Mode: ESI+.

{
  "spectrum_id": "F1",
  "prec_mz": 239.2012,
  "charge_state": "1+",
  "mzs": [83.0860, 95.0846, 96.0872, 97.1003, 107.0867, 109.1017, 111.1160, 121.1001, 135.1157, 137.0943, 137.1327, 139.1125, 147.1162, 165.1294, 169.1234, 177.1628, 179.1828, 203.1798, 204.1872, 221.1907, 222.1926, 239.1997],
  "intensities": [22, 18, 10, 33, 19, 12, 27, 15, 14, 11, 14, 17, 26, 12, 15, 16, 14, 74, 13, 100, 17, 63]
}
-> C15H27O2+; most likely C15H26O2 as [M+H]+. No structure assigned. (p = 0.90). RT = 442 s.
Annotated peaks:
m/z 83.0860 C6H11+ (C9H16O2 lost)
m/z 95.0846 C7H11+ (C8H16O2 lost)
m/z 97.1003 C7H13+ (C8H14O2 lost)
m/z 107.0867 C8H11+ (C7H16O2 lost)
m/z 109.1017 C8H13+ (C7H14O2 lost)
m/z 111.1160 C8H15+ (C7H12O2 lost)
m/z 121.1001 C9H13+ (C6H14O2 lost)
m/z 135.1157 C10H15+ (C5H12O2 lost)
m/z 137.1327 C10H17+ (C5H10O2 lost)
m/z 139.1125 C9H15O+ (C6H12O lost)
m/z 169.1234 C10H17O2+ (C5H10 lost)
m/z 177.1628 C13H21+ (C2H6O2 lost)
m/z 203.1798 C15H23+ (2 H2O lost)
m/z 221.1907 C15H25O+ (H2O lost)
m/z 239.1997 C15H27O2+ precursor

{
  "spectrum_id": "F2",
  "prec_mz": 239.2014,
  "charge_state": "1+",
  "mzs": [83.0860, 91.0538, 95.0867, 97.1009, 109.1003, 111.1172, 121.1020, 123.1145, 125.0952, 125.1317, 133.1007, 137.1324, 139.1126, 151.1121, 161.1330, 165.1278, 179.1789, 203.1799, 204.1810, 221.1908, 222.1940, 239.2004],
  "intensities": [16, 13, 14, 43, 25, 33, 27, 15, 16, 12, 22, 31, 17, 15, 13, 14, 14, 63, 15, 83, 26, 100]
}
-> The ion is C15H27O2+. (p = 0.99). RT = 441 s.
Annotated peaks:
m/z 83.0860 C6H11+ (C9H16O2 lost)
m/z 91.0538 C7H7+ (C8H20O2 lost)
m/z 95.0867 C7H11+ (C8H16O2 lost)
m/z 97.1009 C7H13+ (C8H14O2 lost)
m/z 109.1003 C8H13+ (C7H14O2 lost)
m/z 111.1172 C8H15+ (C7H12O2 lost)
m/z 121.1020 C9H13+ (C6H14O2 lost)
m/z 125.0952 C8H13O+ (C7H14O lost)
m/z 125.1317 C9H17+ (C6H10O2 lost)
m/z 137.1324 C10H17+ (C5H10O2 lost)
m/z 139.1126 C9H15O+ (C6H12O lost)
m/z 151.1121 C10H15O+ (C5H12O lost)
m/z 161.1330 C12H17+ (C3H10O2 lost)
m/z 165.1278 C11H17O+ (C4H10O lost)
m/z 179.1789 C13H23+ (C2H4O2 lost)
m/z 203.1799 C15H23+ (2 H2O lost)
m/z 221.1908 C15H25O+ (H2O lost)
m/z 239.2004 C15H27O2+ precursor

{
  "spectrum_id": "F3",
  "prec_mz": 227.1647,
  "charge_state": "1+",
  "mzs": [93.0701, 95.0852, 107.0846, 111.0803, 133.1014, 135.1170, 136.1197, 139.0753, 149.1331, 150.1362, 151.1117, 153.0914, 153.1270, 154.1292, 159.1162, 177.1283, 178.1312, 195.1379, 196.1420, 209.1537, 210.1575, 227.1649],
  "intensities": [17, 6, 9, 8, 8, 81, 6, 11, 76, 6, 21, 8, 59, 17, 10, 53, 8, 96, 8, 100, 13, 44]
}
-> The ion is C13H23O3+. (p = 1.00). RT = 321 s.
Annotated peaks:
m/z 93.0701 C7H9+ (C6H14O3 lost)
m/z 95.0852 C7H11+ (C6H12O3 lost)
m/z 107.0846 C8H11+ (C5H12O3 lost)
m/z 111.0803 C7H11O+ (C6H12O2 lost)
m/z 133.1014 C10H13+ (C3H10O3 lost)
m/z 135.1170 C10H15+ (C3H8O3 lost)
m/z 139.0753 C8H11O2+ (C5H12O lost)
m/z 149.1331 C11H17+ (C2H6O3 lost)
m/z 151.1117 C10H15O+ (C3H8O2 lost)
m/z 153.0914 C9H13O2+ (C4H10O lost)
m/z 153.1270 C10H17O+ (C3H6O2 lost)
m/z 159.1162 C12H15+ (CH8O3 lost)
m/z 177.1283 C12H17O+ (CH6O2 lost)
m/z 195.1379 C12H19O2+ (CH4O lost)
m/z 209.1537 C13H21O2+ (H2O lost)
m/z 227.1649 C13H23O3+ precursor

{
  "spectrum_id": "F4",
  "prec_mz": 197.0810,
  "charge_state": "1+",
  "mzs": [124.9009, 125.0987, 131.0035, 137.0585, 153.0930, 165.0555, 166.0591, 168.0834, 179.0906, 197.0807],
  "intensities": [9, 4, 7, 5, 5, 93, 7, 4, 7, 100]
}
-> C10H13O4+; most likely C10H12O4 as [M+H]+. No structure assigned. (p = 0.94). RT = 272 s.
Annotated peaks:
m/z 137.0585 C8H9O2+ (C2H4O2 lost)
m/z 165.0555 C9H9O3+ (CH4O lost)
m/z 197.0807 C10H13O4+ precursor

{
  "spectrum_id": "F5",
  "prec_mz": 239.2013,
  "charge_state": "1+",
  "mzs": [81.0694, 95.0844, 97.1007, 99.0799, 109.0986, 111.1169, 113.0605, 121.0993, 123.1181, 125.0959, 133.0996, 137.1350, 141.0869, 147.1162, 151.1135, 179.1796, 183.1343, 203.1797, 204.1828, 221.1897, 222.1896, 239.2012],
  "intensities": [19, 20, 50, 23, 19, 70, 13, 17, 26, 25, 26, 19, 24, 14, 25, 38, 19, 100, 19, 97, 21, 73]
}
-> The ion is C15H27O2+. (p = 0.98). RT = 440 s.
Annotated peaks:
m/z 81.0694 C6H9+ (C9H18O2 lost)
m/z 95.0844 C7H11+ (C8H16O2 lost)
m/z 97.1007 C7H13+ (C8H14O2 lost)
m/z 99.0799 C6H11O+ (C9H16O lost)
m/z 111.1169 C8H15+ (C7H12O2 lost)
m/z 113.0605 C6H9O2+ (C9H18 lost)
m/z 123.1181 C9H15+ (C6H12O2 lost)
m/z 125.0959 C8H13O+ (C7H14O lost)
m/z 179.1796 C13H23+ (C2H4O2 lost)
m/z 203.1797 C15H23+ (2 H2O lost)
m/z 221.1897 C15H25O+ (H2O lost)
m/z 239.2012 C15H27O2+ precursor

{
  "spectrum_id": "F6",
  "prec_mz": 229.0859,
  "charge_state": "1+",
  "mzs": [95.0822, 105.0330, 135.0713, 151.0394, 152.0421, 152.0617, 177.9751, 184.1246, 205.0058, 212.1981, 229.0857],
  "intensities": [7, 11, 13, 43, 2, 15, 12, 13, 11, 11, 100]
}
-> C14H13O3+; most likely C14H12O3 as [M+H]+. No structure assigned. (p = 0.96). RT = 212 s.
Annotated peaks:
m/z 105.0330 C7H5O+ (C7H8O2 lost)
m/z 151.0394 C8H7O3+ (C6H6 lost)
m/z 229.0857 C14H13O3+ precursor
Ranked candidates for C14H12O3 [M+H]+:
0.47 oxybenzone, COc1ccc(C(=O)c2ccccc2)c(O)c1
0.07 (2-hydroxy-5-methoxyphenyl)-phenylmethanone, COc1ccc(O)c(C(=O)c2ccccc2)c1
0.03 (4-hydroxy-3-methoxyphenyl)-phenylmethanone, COc1cc(C(=O)c2ccccc2)ccc1O
0.43 something else

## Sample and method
Species named by the depositors: Homo sapiens
Instrument: maXis
Material: personal beauty product
Method: UPLC-Q-TOF maXis positive mode
Project: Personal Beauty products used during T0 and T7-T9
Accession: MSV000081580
